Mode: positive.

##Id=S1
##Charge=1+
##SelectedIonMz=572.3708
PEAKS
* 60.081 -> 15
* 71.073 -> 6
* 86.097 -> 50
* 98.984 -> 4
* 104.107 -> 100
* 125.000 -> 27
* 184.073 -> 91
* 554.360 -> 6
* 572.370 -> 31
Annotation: [M+H]+ of LPC 22:4, C30H54NO7P (rule-based lipid annotation). Elutes at 6.9 min.
Assigned peaks: 60.081: C3H10N+; 86.097: C5H12N+; 104.107: C5H14NO+; 125.000: C2H6O4P+; 184.073: C5H15NO4P+; 554.360: C30H53NO6P+; 572.370: C30H55NO7P+ precursor

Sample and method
MS platform: Q Exactive
Method: polar C18, positive mode, Q Exactive
Run type: pooled QC
Project: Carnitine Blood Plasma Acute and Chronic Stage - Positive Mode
